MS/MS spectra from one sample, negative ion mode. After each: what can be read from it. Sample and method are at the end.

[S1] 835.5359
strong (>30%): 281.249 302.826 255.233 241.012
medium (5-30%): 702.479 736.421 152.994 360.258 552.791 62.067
phosphatidylinositol; PI 16:0_18:1; C43H81O13P; [M-H]-. RT 11.0 min. Collision energy 30.
Peak formulas, by exact mass: 241.012 C6H10O8P-; 255.233 C16H31O2-

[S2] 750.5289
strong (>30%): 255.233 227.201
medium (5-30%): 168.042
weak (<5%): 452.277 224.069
C39H77NO10P-; most likely C38H76NO8P as [M+HCOO]-. No structure assigned. Estimated probability 0.95. RT 11.0 min. Collision energy 30.
Peak formulas, by exact mass: 168.042 C4H11NO4P-; 227.201 C14H27O2-; 255.233 C16H31O2-

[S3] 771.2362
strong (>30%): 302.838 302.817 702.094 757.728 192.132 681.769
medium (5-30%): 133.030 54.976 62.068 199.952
Not annotated. RT 11.1 min. Collision energy 30.

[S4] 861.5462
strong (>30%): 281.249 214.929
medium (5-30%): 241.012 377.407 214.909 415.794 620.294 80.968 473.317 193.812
Lipid: PI 18:1_18:1 (C45H83O13P, [M-H]-). RT 11.1 min. Collision energy 30.
Peak formulas, by exact mass: 241.012 C6H10O8P-; 281.249 C18H33O2-; 473.317 C29H46O3P-; 620.294 C29H49O12P-•

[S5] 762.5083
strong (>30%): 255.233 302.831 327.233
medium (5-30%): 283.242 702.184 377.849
C43H73NO8P-; most likely C43H74NO8P as [M-H]-. No structure assigned. Estimated probability 0.95. RT 11.1 min. Collision energy 30.
Peak formulas, by exact mass: 255.233 C16H31O2-; 283.242 C21H31-; 327.233 C22H31O2-

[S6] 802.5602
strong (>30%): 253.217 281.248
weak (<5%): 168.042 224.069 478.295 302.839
C43H81NO10P-; most likely C42H80NO8P as [M+HCOO]-. No structure assigned. Likely class: Glycerophospholipids. Estimated probability 0.95. RT 11.1 min. Collision energy 30.
Peak formulas, by exact mass: 168.042 C4H11NO4P-; 253.217 C16H29O2-; 281.248 C18H33O2-

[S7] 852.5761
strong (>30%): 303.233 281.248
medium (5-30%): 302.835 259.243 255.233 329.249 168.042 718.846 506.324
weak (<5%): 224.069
[M+HCOO]- of PC 38:5, C46H82NO8P. Estimated probability 0.96. RT 11.1 min. Collision energy 30.
Peak formulas, by exact mass: 168.042 C4H11NO4P-; 224.069 C7H15NO5P-; 255.233 C16H31O2-; 259.243 C19H31-; 281.248 C18H33O2-; 303.233 C20H31O2-; 329.249 C22H33O2-; 506.324 C25H49NO7P-

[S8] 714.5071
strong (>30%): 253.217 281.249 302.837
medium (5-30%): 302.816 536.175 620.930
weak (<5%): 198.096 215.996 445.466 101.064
C39H73NO8P-; most likely C39H74NO8P as [M-H]-. No structure assigned. Likely class: Glycerophospholipids. Estimated probability 1.00. RT 11.2 min. Collision energy 30.
Peak formulas, by exact mass: 253.217 C16H29O2-; 281.249 C18H33O2-

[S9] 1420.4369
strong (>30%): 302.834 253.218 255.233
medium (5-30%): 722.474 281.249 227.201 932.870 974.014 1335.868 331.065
Not annotated. RT 11.2 min. Collision energy 30.

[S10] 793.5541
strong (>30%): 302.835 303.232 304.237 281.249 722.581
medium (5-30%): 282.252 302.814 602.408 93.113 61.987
No confident match or formula. RT 11.2 min. Collision energy 30.

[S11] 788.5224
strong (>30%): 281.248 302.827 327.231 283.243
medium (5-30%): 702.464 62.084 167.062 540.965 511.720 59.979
phosphatidylethanolamine; PE 18:1_22:6; C45H76NO8P; [M-H]-. RT 11.2 min. Collision energy 30.
Peak formulas, by exact mass: 281.248 C18H33O2-; 283.243 C21H31-; 327.231 C15H36O5P-; 702.464 C44H65NO4P-

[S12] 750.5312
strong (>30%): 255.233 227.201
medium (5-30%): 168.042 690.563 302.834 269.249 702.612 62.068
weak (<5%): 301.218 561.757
C39H77NO10P-; most likely C38H76NO8P as [M+HCOO]-. No structure assigned. Likely class: Glycerophospholipids. Estimated probability 0.93. RT 11.2 min. Collision energy 30.
Peak formulas, by exact mass: 168.042 C4H11NO4P-; 227.201 C14H27O2-; 255.233 C16H31O2-; 301.218 C20H29O2-

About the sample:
Mass spectrometer: Thermo Q Exactive HF-X Orbitrap
Method: data-dependent MS2, negative mode
Run type: pooled QC
Sample metadata: material: Hep3B Cells; chromatography: Reversed phase; Thermo Accucore C30 (150 x 2.1mm,2.6um)
Data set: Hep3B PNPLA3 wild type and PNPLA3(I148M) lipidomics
